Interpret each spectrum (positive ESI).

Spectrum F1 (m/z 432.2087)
61.0292	8 <C2H5O2+>
69.0343	15 <C4H5O+>
70.0658	9
72.0817	18
73.0290	8 <C3H5O2+>
73.0658	12 <C4H9O+>
81.0344	11 <C5H5O+>
84.0814	11
85.0292	100 <C4H5O2+>
86.0972	36
91.0397	14 <C3H7O3+>
97.0291	19 <C5H5O2+>
99.0445	7 <C5H7O2+>
107.0496	13 <C7H7O+>
108.0815	14
109.0293	15 <C6H5O2+>
110.0719	11
115.0393	7 <C5H7O3+>
121.0649	6 <C8H9O+>
127.0396	51 <C6H7O3+>
129.1029	11
133.0501	10 <C5H9O4+>
136.0759	6
137.0604	14 <C8H9O2+>
139.0506	18
145.0500	44 <C6H9O4+>
152.0714	14 <C8H10NO2+>
154.0868	56 <C8H12NO2+>
162.0762	6 <C6H12NO4+>
163.0607	83 <C6H11O5+>
171.1133	28
172.0975	22 <C8H14NO3+>
180.1023	7 <C10H14NO2+>
187.0607	9 <C8H11O5+>
253.1286	21 <C10H21O7+ loss of C6H13NO5>
325.1127	12
Interpretation: Ion formula C16H34NO12+; adduct and structure open. Elutes at 0.9 min.

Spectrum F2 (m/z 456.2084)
69.0345	14 <C4H5O+>
70.0660	100 <C4H8N+>
71.0691	8
72.0817	17 <C4H10N+>
81.0340	12 <C5H5O+>
84.0815	30 <C5H10N+>
85.0291	26 <C4H5O2+>
86.0605	8 <C4H8NO+>
86.0972	81 <C5H12N+>
88.0400	18 <C3H6NO2+>
97.0292	15 <C5H5O2+>
98.0969	11 <C6H12N+>
107.0496	10 <C7H7O+>
110.0719	7
121.0652	19 <C8H9O+>
127.0391	12 <C6H7O3+>
128.0709	9 <C6H10NO2+>
129.1028	14
130.0864	8 <C6H12NO2+>
132.1025	29 <C6H14NO2+>
138.0914	9 <C8H12NO+>
144.1026	10 <C7H14NO2+>
147.1130	12
154.0866	7 <C8H12NO2+>
210.1127	18 <C11H16NO3+>
212.1275	16
230.1388	35
244.1665	26
245.1136	9
246.1165	9
258.1340	39 <C12H20NO5+ loss of C6H14O7>
276.1453	80 <C12H22NO6+ loss of C6H12O6>
277.1476	13
295.1089	11
438.1978	76
439.2010	18
Interpretation: C18H34NO12+; most likely C18H33NO12 as [M+H]+. No structure assigned. Elutes at 0.9 min.

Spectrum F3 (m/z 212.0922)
70.0660	35 <C4H8N+ loss of C6H6O4>
81.0343	6 <C5H5O+ loss of C5H9NO3>
82.0660	17 <C5H8N+ loss of C5H6O4>
84.0817	14 <C5H10N+ loss of C5H4O4>
86.0610	17 <C4H8NO+ loss of C6H6O3>
87.0449	10 <C4H7O2+ loss of C6H7NO2>
97.0292	29 <C5H5O2+ loss of C5H9NO2>
98.0608	48 <C5H8NO+ loss of C5H6O3>
108.0452	9 <C6H6NO+ loss of C4H8O3>
110.0607	100 <C6H8NO+ loss of C4H6O3>
112.0764	14 <C6H10NO+ loss of C4H4O3>
112.0874	6
114.0558	7 <C5H8NO2+ loss of C5H6O2>
123.0921	10
124.0764	9 <C7H10NO+ loss of C3H4O3>
125.0606	7 <C7H9O2+ loss of C3H5NO2>
126.0556	11 <C6H8NO2+ loss of C4H6O2>
134.0606	17 <C8H8NO+ loss of C2H6O3>
137.0602	19 <C8H9O2+ loss of C2H5NO2>
138.0549	14 <C7H8NO2+ loss of C3H6O2>
142.0505	25 <C6H8NO3+ loss of C4H6O>
148.0764	16 <C9H10NO+ loss of CH2O2 + H2O>
149.0604	13 <C9H9O2+ loss of CH5NO2>
152.0710	33 <C8H10NO2+ loss of C2H4O2>
153.0554	16 <C8H9O3+ loss of C2H5NO>
153.0753	16
154.0869	19 <C8H12NO2+ loss of C2H2O2>
166.0869	28 <C9H12NO2+ loss of CH2O2>
170.0817	8 <C8H12NO3+ loss of C2H2O>
176.0712	23 <C10H10NO2+ loss of 2 H2O>
194.0822	72 <C10H12NO3+ loss of H2O>
194.1010	14
194.1192	6
195.0846	10
195.1133	29
212.0928	79 <C10H14NO4+ precursor>
Interpretation: Ion formula C10H14NO4+; adduct and structure open. Elutes at 0.9 min.

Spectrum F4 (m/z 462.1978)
69.0342	9 <C4H5O+>
70.0660	30 <C4H8N+>
72.0817	15 <C4H10N+>
74.0607	5 <C3H8NO+>
81.0341	9 <C5H5O+>
84.0451	6 <C4H6NO+>
84.0817	17 <C5H10N+>
85.0293	21 <C4H5O2+>
86.0972	36 <C5H12N+>
97.0293	9 <C5H5O2+>
107.0497	16 <C7H7O+>
110.0719	9
116.0710	5 <C5H10NO2+>
121.0655	100 <C8H9O+>
122.0687	11
123.0448	9 <C7H7O2+>
126.0555	6 <C6H8NO2+>
127.0397	11 <C6H7O3+>
129.1029	8
130.0502	6 <C5H8NO3+>
130.0867	7 <C6H12NO2+>
138.0918	10 <C8H12NO+>
144.0661	5 <C6H10NO3+>
150.0921	9 <C9H12NO+>
156.0770	15
173.1293	6
213.1233	7
264.1241	9 <C14H18NO4+ loss of C6H14O7>
282.1346	48 <C14H20NO5+ loss of C6H12O6>
283.1374	10
356.1948	6
378.1666	6
426.1871	8
444.1899	55 <C20H30NO10+ loss of H2O>
445.1918	15
462.1977	46 <C20H32NO11+ precursor>
Interpretation: Ion formula C20H32NO11+; adduct and structure open. Elutes at 0.9 min.

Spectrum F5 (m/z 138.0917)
69.0346	2
82.0660	2
91.0550	5 <C7H7+ loss of CH5NO>
93.0706	10 <C7H9+ loss of CH3NO>
94.0658	4
95.0499	1
96.0452	7 <C5H6NO+ loss of C3H6>
96.0818	2
97.0293	3
97.0657	1
103.0548	5 <C8H7+ loss of H2O + NH3>
110.0608	5 <C6H8NO+ loss of C2H4>
120.0452	1
121.0417	3
121.0654	100 <C8H9O+ loss of NH3>
122.0687	15
123.0401	3
138.0914	3 <C8H12NO+ precursor>
Interpretation: Ion formula C8H12NO+; adduct and structure open. Likely class: Benzene and substituted derivatives. Elutes at 0.9 min.

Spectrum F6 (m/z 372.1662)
69.0344	3
70.0660	9 <C4H8N+>
72.0815	1
81.0343	1
84.0813	3
85.0293	2
86.0608	12 <C4H8NO+>
86.0971	5 <C5H12N+>
87.0449	8 <C4H7O2+>
96.0452	1
97.0293	9 <C5H5O2+>
98.0608	22 <C5H8NO+>
104.0713	6 <C4H10NO2+>
107.0498	100 <C7H7O+>
108.0533	8
109.0293	3
116.0713	8 <C5H10NO2+>
121.0656	1
127.0394	1
128.0711	5 <C6H10NO2+>
144.0655	3
146.0815	1
164.0711	2
182.0819	12 <C9H12NO3+ loss of C8H14O5>
194.0815	5 <C10H12NO3+ loss of C7H14O5>
212.0921	4 <C10H14NO4+ loss of C7H12O4>
230.1032	21 <C10H16NO5+ loss of C7H10O3>
231.1063	4
248.1137	78 <C10H18NO6+ loss of C7H8O2>
249.1172	11
266.1241	28 <C10H20NO7+ loss of C7H6O>
267.1284	4
354.1179	1
354.1558	14 <C17H24NO7+ loss of H2O>
355.1573	5
372.1664	66 <C17H26NO8+ precursor>
Interpretation: Ion formula C17H26NO8+; adduct and structure open. Elutes at 0.9 min.

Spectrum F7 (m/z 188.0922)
56.0504	3
69.0707	3
70.0659	10 <C4H8N+ loss of C4H6O4>
71.0499	3
72.0816	7 <C4H10N+ loss of C4H4O4>
74.0608	3
74.0722	3
81.0342	3
84.0452	66 <C4H6NO+ loss of C4H8O3>
84.0816	8 <C5H10N+ loss of C3H4O4>
85.0292	4
85.0484	3
86.0608	5 <C4H8NO+ loss of C4H6O3>
86.0972	100 <C5H12N+ loss of C3H2O4>
87.0452	3
96.0815	19 <C6H10N+ loss of C2H4O4>
98.0609	5 <C5H8NO+ loss of C3H6O3>
100.0765	6 <C5H10NO+ loss of C3H4O3>
101.0606	3
112.0763	4
114.0556	5 <C5H8NO2+ loss of C3H6O2>
116.0349	3
116.0713	6 <C5H10NO2+ loss of C3H4O2>
124.0763	23 <C7H10NO+ loss of CH2O2 + H2O>
124.1126	3
125.0797	3
126.0919	7 <C7H12NO+ loss of CH2O3>
128.0712	9 <C6H10NO2+ loss of C2H4O2>
130.0870	6 <C6H12NO2+ loss of C2H2O2>
142.0500	5 <C6H8NO3+ loss of C2H6O>
142.0867	19 <C7H12NO2+ loss of CH2O2>
142.1231	23
152.0713	3
170.0817	78 <C8H12NO3+ loss of H2O>
171.0855	13
188.0928	14 <C8H14NO4+ precursor>
Interpretation: Ion formula C8H14NO4+; adduct and structure open. Likely class: Carboxylic acids and derivatives. Elutes at 0.9 min.

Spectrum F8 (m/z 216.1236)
56.9656	6
68.0504	7 <C4H6N+ loss of C6H12O4>
70.0660	69 <C4H8N+ loss of C6H10O4>
72.0818	7 <C4H10N+ loss of C6H8O4>
73.0656	15 <C4H9O+ loss of C6H9NO3>
83.0499	6 <C5H7O+ loss of C5H11NO3>
84.0816	53 <C5H10N+ loss of C5H8O4>
84.9604	15
97.0291	19 <C5H5O2+ loss of C5H13NO2>
99.0448	7 <C5H7O2+ loss of C5H11NO2>
107.0498	48 <C7H7O+ loss of C3H11NO3>
110.0607	46 <C6H8NO+ loss of C4H10O3>
111.0447	12 <C6H7O2+ loss of C4H11NO2>
111.0638	6
112.0763	100 <C6H10NO+ loss of C4H8O3>
114.0557	13 <C5H8NO2+ loss of C5H10O2>
115.0870	12
116.0711	7 <C5H10NO2+ loss of C5H8O2>
124.1125	7 <C8H14N+ loss of C2H4O4>
126.0919	25 <C7H12NO+ loss of C3H6O3>
129.1028	7
130.0871	7 <C6H12NO2+ loss of C4H6O2>
152.1075	71 <C9H14NO+ loss of CH2O2 + H2O>
153.0914	6 <C9H13O2+ loss of CH5NO2>
153.1109	10
154.1231	19 <C9H16NO+ loss of CH2O3>
157.0503	16 <C7H9O4+ loss of C3H9N>
157.0974	10
170.0817	8 <C8H12NO3+ loss of C2H6O>
170.1181	43 <C9H16NO2+ loss of CH2O2>
171.1208	6
175.0284	6
175.1081	16
193.0389	13
199.1084	6
216.1234	62 <C10H18NO4+ precursor>
Interpretation: Ion formula C10H18NO4+; adduct and structure open. Elutes at 0.9 min.

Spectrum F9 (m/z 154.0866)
67.0551	3
68.0503	1
70.0660	1
85.0292	2
94.0658	36 <C6H8N+ loss of C2H4O2>
96.0451	2
108.0813	1
112.0763	100 <C6H10NO+ loss of C2H2O>
120.0450	2
126.0556	2
136.0762	8 <C8H10NO+ loss of H2O>
137.0712	5
138.0553	7 <C7H8NO2+ loss of CH4>
154.0869	5 <C8H12NO2+ precursor>
Interpretation: Ion formula C8H12NO2+; adduct and structure open. Elutes at 1.0 min.

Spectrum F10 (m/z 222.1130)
70.0660	15 <C4H8N+ loss of C8H8O3>
80.0503	13 <C5H6N+ loss of C7H10O3>
99.0084	2
106.0656	3
107.0498	80 <C7H7O+ loss of C5H9NO2>
108.0451	100 <C6H6NO+ loss of C6H10O2>
116.0713	57 <C5H10NO2+ loss of C7H6O>
117.0746	4
120.0445	1
134.0603	5 <C8H8NO+ loss of C4H8O2>
135.0554	1
136.0395	3
150.0556	2
160.0397	8 <C9H6NO2+ loss of C3H10O>
160.0997	4
177.0670	3
178.0505	34 <C9H8NO3+ loss of C3H8>
178.0865	3
179.0941	3
180.1026	6 <C10H14NO2+ loss of C2H2O>
195.0771	6
205.0977	28
206.0455	44
206.1175	2
222.1127	14 <C12H16NO3+ precursor>
Interpretation: C12H16NO3+; most likely C12H15NO3 as [M+H]+. No structure assigned. Likely class: Carboxylic acids and derivatives. Elutes at 1.0 min.

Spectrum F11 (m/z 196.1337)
70.0660	13 <C4H8N+ loss of C7H10O2>
80.0503	23 <C5H6N+ loss of C6H12O2>
87.0448	69 <C4H7O2+ loss of C7H11N>
90.0921	24 <C4H12NO+ loss of C7H6O>
94.0659	8 <C6H8N+ loss of C5H10O2>
97.0292	10 <C5H5O2+ loss of C6H13N>
99.0561	29
107.0498	65 <C7H7O+ loss of C4H11NO>
108.0532	8
108.0815	8 <C7H10N+ loss of C4H8O2>
109.0654	7 <C7H9O+ loss of C4H9NO>
110.0607	100 <C6H8NO+ loss of C5H10O>
111.0446	16 <C6H7O2+ loss of C5H11N>
111.0559	16
111.0640	10
121.0653	9 <C8H9O+ loss of C3H9NO>
122.0607	9 <C7H8NO+ loss of C4H10O>
123.0558	8
124.0399	13 <C6H6NO2+ loss of C5H12>
126.0556	13 <C6H8NO2+ loss of C5H10>
134.0605	10 <C8H8NO+ loss of C3H10O>
136.0762	27 <C8H10NO+ loss of C3H8O>
137.0604	37 <C8H9O2+ loss of C3H9N>
137.0710	7
150.0556	7
150.0918	29 <C9H12NO+ loss of C2H6O>
152.0708	10 <C8H10NO2+ loss of C3H8>
154.0867	13 <C8H12NO2+ loss of C3H6>
161.0712	9
167.0705	11
178.0865	41
179.0814	27
179.1180	13
180.0662	23
181.0600	9
196.1330	23 <C11H18NO2+ precursor>
Interpretation: Ion formula C11H18NO2+; adduct and structure open. Elutes at 1.0 min.

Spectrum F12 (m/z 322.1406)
72.0815	3
85.0293	2
87.0448	8 <C4H7O2+>
107.0496	3
138.0553	8 <C7H8NO2+ loss of C8H12N2O3>
142.0330	2
146.0721	3
158.0609	2
160.0433	2
160.0762	5 <C10H10NO+ loss of C5H10N2O4>
180.1032	2
186.0764	2
202.0979	2
214.1002	2
215.1066	9
216.1132	21
217.1180	3
220.1093	2
226.1005	2
232.1084	31 <C12H14N3O2+ loss of C3H6O3>
233.1123	6
234.1259	2
240.1143	3
244.1088	43 <C13H14N3O2+ loss of C2H6O3>
245.1121	9
258.1256	8 <C14H16N3O2+ loss of CH2O2 + H2O>
262.1194	100 <C13H16N3O3+ loss of C2H4O2>
263.1220	14
268.1080	5
274.1216	3
276.1359	2
286.1199	17 <C15H16N3O3+ loss of 2 H2O>
287.1218	3
292.1294	3
304.1305	27 <C15H18N3O4+ loss of H2O>
322.1409	70 <C15H20N3O5+ precursor>
Interpretation: C15H20N3O5+; most likely C15H19N3O5 as [M+H]+. No structure assigned. Elutes at 1.0 min.

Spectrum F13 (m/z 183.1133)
69.0343	3
70.0660	10 <C4H8N+ loss of C5H7NO2>
72.9379	3
73.0291	3
79.0550	3
80.0502	5 <C5H6N+ loss of C4H9NO2>
81.0341	5 <C5H5O+ loss of C4H10N2O>
87.0449	35 <C4H7O2+ loss of C5H8N2>
93.0704	6 <C7H9+ loss of C2H6N2O2>
95.0498	5 <C6H7O+ loss of C3H8N2O>
96.0452	2
97.0768	91 <C5H9N2+ loss of C4H6O2>
98.0606	7 <C5H8NO+ loss of C4H7NO>
98.0800	7
104.1076	10
110.0606	6 <C6H8NO+ loss of C3H7NO>
113.9643	5
120.0810	12 <C8H10N+ loss of CH5NO2>
121.0659	4 <C8H9O+ loss of CH6N2O>
122.0603	5 <C7H8NO+ loss of C2H7NO>
123.0641	6
123.0811	2
124.0762	20 <C7H10NO+ loss of C2H5NO>
126.0559	9 <C6H8NO2+ loss of C3H7N>
131.9743	2
136.0757	4 <C8H10NO+ loss of CH5NO>
137.0797	10
138.0554	6 <C7H8NO2+ loss of C2H7N>
138.0918	34 <C8H12NO+ loss of CH3NO>
138.1026	5
139.0867	2
148.0758	11 <C9H10NO+ loss of H2O + NH3>
165.1027	26 <C9H13N2O+ loss of H2O>
166.0505	8
166.0867	48 <C9H12NO2+ loss of NH3>
183.1134	100 <C9H15N2O2+ precursor>
Interpretation: Best ion formula, uncertain: C9H15N2O2+. Elutes at 1.0 min.

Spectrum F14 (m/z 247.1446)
70.0659	1 <C4H8N+ loss of C10H11NO2>
72.0816	1
82.0659	6 <C5H8N+ loss of C9H11NO2>
84.0815	19 <C5H10N+ loss of C9H9NO2>
85.0848	1
86.0971	1 <C5H12N+ loss of C9H7NO2>
96.0815	3 <C6H10N+ loss of C8H9NO2>
178.0869	1 <C10H12NO2+ loss of C4H7N>
247.1448	100 <C14H19N2O2+ precursor>
Interpretation: Ion formula C14H19N2O2+; adduct and structure open. Elutes at 1.0 min.

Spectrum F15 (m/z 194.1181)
80.0502	5 <C5H6N+ loss of C6H10O2>
85.0658	2
86.0607	3
87.0448	8 <C4H7O2+ loss of C7H9N>
87.0644	1
91.0550	3
93.0706	6 <C7H9+ loss of C4H7NO2>
94.0660	1
98.0608	4
103.0549	3
106.0657	3
107.0497	2
108.0450	2
108.0814	12 <C7H10N+ loss of C4H6O2>
109.0289	1
109.0851	1
110.0605	3
121.0653	100 <C8H9O+ loss of C3H7NO>
122.0686	13
124.0766	2
126.0557	2
134.0602	1
135.0446	1
135.0921	1
136.0395	1
148.0760	2
149.1078	3
150.0915	1
152.0711	5 <C8H10NO2+ loss of C3H6>
166.0867	2
176.0705	2
177.0666	1
177.1027	3
178.0502	2
178.0867	4 <C10H12NO2+ loss of CH4>
194.1176	17 <C11H16NO2+ precursor>
Interpretation: C11H16NO2+; most likely C11H15NO2 as [M+H]+. No structure assigned. Elutes at 1.0 min.

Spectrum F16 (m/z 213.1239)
70.0660	4
81.0706	1
84.0815	84 <C5H10N+ loss of C5H7NO3>
85.0848	6
86.0608	2
87.0448	2
88.0766	1
98.0608	3
109.0654	2
110.0606	4
111.0447	3
114.0919	4
117.0551	2
122.0607	2
124.0763	2
126.0562	2
126.0919	100 <C7H12NO+ loss of C3H5NO2>
127.0591	2
127.0953	11
136.0764	2
149.1075	2
150.0917	2
152.0710	2
153.0553	2
154.0867	7 <C8H12NO2+ loss of C2H5NO>
155.0707	2
165.1028	2
166.0868	5 <C9H12NO2+ loss of CH5NO>
168.0659	3
168.1024	3
170.0584	2
177.1026	2
178.0861	2
195.1135	3
196.0970	4
213.1232	6 <C10H17N2O3+ precursor>
Interpretation: Ion formula C10H17N2O3+; adduct and structure open. Elutes at 1.0 min.

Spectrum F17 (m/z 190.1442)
58.0661	10 <C3H8N+ loss of C6H12O3>
67.0551	30 <C5H7+ loss of C4H13NO3>
69.0344	24 <C4H5O+ loss of C5H15NO2>
69.0707	56 <C5H9+ loss of C4H11NO3>
70.0660	29 <C4H8N+ loss of C5H12O3>
84.0452	11 <C4H6NO+ loss of C5H14O2>
84.0815	30 <C5H10N+ loss of C4H10O3>
85.0656	31 <C5H9O+ loss of C4H11NO2>
86.0608	38 <C4H8NO+ loss of C5H12O2>
87.0448	8 <C4H7O2+ loss of C5H13NO>
93.0706	10 <C7H9+ loss of C2H11NO3>
95.0863	48 <C7H11+ loss of C2H9NO3>
102.0921	30 <C5H12NO+ loss of C4H8O2>
104.0712	13 <C4H10NO2+ loss of C5H10O>
109.1018	98 <C8H13+ loss of CH7NO3>
110.1051	15
111.1174	17 <C8H15+ loss of CH5NO3>
112.0762	9 <C6H10NO+ loss of C3H10O2>
116.0713	12 <C5H10NO2+ loss of C4H10O>
119.0861	14 <C9H11+ loss of H9NO3>
126.1283	27 <C8H16N+ loss of CH2O2 + H2O>
130.0505	9
137.0966	47 <C9H13O+ loss of 2 H2O + NH3>
144.1025	42 <C7H14NO2+ loss of C2H6O>
144.1388	81 <C8H18NO+ loss of CH2O2>
145.1420	11
148.0974	10 <C6H14NO3+ loss of C3H6>
149.0238	8
154.0868	16
154.1231	59 <C9H16NO+ loss of 2 H2O>
155.1071	19 <C9H15O2+ loss of H2O + NH3>
155.1263	9
172.0977	31
172.1337	100 <C9H18NO2+ loss of H2O>
173.1373	16
190.1445	63 <C9H20NO3+ precursor>
Interpretation: Ion formula C9H20NO3+; adduct and structure open. Elutes at 1.1 min.

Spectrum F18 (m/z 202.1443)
69.0708	7 <C5H9+ loss of C5H11NO3>
70.0660	28 <C4H8N+ loss of C6H12O3>
72.0817	8 <C4H10N+ loss of C6H10O3>
84.0453	5 <C4H6NO+ loss of C6H14O2>
84.0813	3
85.0894	6
86.0609	13 <C4H8NO+ loss of C6H12O2>
86.0972	10 <C5H12N+ loss of C5H8O3>
88.0765	14 <C4H10NO+ loss of C6H10O2>
96.0816	5 <C6H10N+ loss of C4H10O3>
98.0608	8 <C5H8NO+ loss of C5H12O2>
100.0764	4
107.0498	6 <C7H7O+ loss of C3H13NO2>
112.0766	4 <C6H10NO+ loss of C4H10O2>
114.0557	13 <C5H8NO2+ loss of C5H12O>
116.0712	10 <C5H10NO2+ loss of C5H10O>
118.0871	5 <C5H12NO2+ loss of C5H8O>
121.0292	6
124.0762	4 <C7H10NO+ loss of C3H10O2>
128.0710	3
138.1282	7 <C9H16N+ loss of CH2O2 + H2O>
140.1075	24 <C8H14NO+ loss of C2H6O2>
142.0506	4
142.0867	10 <C7H12NO2+ loss of C3H8O>
142.1232	9 <C8H16NO+ loss of C2H4O2>
147.0807	6
156.0661	8
156.1034	5 <C8H14NO2+ loss of C2H6O>
156.1389	100 <C9H18NO+ loss of CH2O2>
157.0652	4
157.1425	15
175.0757	3
184.0980	18
185.0592	6
186.1132	25 <C9H16NO3+ loss of CH4>
202.1444	25 <C10H20NO3+ precursor>
Interpretation: C10H20NO3+; most likely C10H19NO3 as [M+H]+. No structure assigned. Likely class: Carboxylic acids and derivatives. Elutes at 1.1 min.

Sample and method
Organism or sample type: Cyrtopodium glutiniferum
MS platform: Q Exactive Plus
Preparation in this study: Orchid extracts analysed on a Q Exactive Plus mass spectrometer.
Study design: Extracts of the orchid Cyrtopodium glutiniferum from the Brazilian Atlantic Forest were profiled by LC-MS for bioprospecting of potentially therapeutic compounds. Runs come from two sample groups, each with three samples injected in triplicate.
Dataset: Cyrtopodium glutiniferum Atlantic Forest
